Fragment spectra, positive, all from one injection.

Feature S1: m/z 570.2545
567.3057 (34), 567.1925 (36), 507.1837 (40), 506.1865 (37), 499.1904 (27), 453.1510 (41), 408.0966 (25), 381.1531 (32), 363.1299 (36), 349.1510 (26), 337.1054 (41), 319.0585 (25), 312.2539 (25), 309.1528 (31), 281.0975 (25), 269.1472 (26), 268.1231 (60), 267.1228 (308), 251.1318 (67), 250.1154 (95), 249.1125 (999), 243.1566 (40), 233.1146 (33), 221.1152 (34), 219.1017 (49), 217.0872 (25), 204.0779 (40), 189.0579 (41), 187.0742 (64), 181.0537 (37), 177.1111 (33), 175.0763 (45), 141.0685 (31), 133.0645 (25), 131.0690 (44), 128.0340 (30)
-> Formula C27H36O12, ion [M+NH4]+. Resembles Lyoniside (COc1cc(C2c3c(cc(OC)c(O)c3OC)CC(CO)C2COC2OCC(O)C(O)C2O)cc(OC)c1O) but not peak for peak; possibly an isomer. Class: Lignans, neolignans and related compounds / Lignan glycosides. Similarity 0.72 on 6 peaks. Elutes at 2.7 min.
Assigned peaks: 219.1017 C13H15O3+; 249.1125 C14H17O4+; 267.1228 C14H19O5+; 381.1531 C19H25O8+

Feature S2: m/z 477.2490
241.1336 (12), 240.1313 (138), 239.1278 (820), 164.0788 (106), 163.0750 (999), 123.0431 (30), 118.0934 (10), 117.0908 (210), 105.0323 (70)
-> Ion formula C26H37O8+; adduct and structure open. Class: Benzene and substituted derivatives. Estimated probability 0.99. Elutes at 4.0 min.
Assigned peaks: 117.0908 C6H13O2+; 163.0750 C10H11O2+; 239.1278 C13H19O4+

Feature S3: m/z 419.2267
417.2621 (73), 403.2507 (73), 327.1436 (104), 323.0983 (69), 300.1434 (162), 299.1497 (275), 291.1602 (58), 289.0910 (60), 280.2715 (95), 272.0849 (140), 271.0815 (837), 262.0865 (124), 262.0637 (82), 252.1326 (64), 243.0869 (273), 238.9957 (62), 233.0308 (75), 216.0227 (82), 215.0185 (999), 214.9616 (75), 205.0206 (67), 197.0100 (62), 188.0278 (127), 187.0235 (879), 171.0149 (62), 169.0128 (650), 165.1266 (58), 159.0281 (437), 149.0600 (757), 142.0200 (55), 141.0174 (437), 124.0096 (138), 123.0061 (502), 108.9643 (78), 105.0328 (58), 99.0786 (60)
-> C20H35O9+; most likely C20H34O9 as [M+H]+. No structure assigned. Class: Carboxylic acids and derivatives. Estimated probability 0.95. Elutes at 5.3 min.
Assigned peaks: 105.0328 C7H5O+; 141.0174 C6H5O4+; 149.0600 C9H9O2+; 159.0281 C6H7O5+; 165.1266 C11H17O+; 169.0128 C7H5O5+; 187.0235 C7H7O6+; 215.0185 C8H7O7+; 243.0869 C11H15O6+; 289.0910 C12H17O8+; 291.1602 C17H23O4+; 299.1497 C15H23O6+

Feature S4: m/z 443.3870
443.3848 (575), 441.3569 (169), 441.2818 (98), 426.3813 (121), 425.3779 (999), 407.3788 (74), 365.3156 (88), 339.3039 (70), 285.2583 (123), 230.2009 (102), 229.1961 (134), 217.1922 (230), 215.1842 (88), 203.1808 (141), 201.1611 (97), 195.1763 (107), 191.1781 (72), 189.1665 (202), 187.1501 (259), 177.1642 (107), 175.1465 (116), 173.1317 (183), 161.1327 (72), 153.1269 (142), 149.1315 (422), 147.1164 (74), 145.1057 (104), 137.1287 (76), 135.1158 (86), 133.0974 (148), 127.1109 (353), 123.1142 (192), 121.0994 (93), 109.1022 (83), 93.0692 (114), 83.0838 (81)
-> Ion formula C30H51O2+; adduct and structure open. Class: Prenol lipids. Estimated probability 1.00. Elutes at 7.7 min.
Assigned peaks: 93.0692 C7H9+; 127.1109 C8H15O+; 135.1158 C10H15+; 147.1164 C11H15+; 149.1315 C11H17+; 153.1269 C10H17O+; 161.1327 C12H17+; 173.1317 C13H17+; 177.1642 C13H21+; 191.1781 C14H23+; 229.1961 C17H25+; 285.2583 C21H33+; 339.3039 C25H39+; 425.3779 C30H49O+ (loss of H2O); 443.3848 C30H51O2+ precursor

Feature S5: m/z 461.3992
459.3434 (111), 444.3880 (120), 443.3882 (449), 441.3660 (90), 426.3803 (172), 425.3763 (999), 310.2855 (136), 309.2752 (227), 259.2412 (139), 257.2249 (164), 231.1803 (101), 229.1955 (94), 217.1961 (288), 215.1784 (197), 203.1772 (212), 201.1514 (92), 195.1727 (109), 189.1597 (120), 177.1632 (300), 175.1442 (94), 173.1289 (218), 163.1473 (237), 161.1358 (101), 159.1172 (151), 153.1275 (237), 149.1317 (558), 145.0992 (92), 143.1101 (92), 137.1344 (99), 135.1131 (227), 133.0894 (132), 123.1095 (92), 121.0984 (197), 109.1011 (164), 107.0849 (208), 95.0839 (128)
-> Ion formula C30H53O3+; adduct and structure open. Estimated probability 1.00. Elutes at 7.7 min.
Assigned peaks: 107.0849 C8H11+; 109.1011 C8H13+; 149.1317 C11H17+; 153.1275 C10H17O+; 159.1172 C12H15+; 163.1473 C12H19+; 177.1632 C13H21+; 215.1784 C16H23+; 229.1955 C17H25+; 257.2249 C19H29+; 259.2412 C19H31+; 425.3763 C30H49O+ (loss of 2 H2O); 443.3882 C30H51O2+ (loss of H2O)

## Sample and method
Sample origin: Homo sapiens
Mass spectrometer: maXis
Preparation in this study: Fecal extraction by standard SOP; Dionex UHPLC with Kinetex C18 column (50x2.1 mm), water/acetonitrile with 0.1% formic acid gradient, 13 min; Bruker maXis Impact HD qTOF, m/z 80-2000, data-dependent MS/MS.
This injection: material: feces
Title: Danone fermentation study
Tags: fecal, fermentation, fermented foods
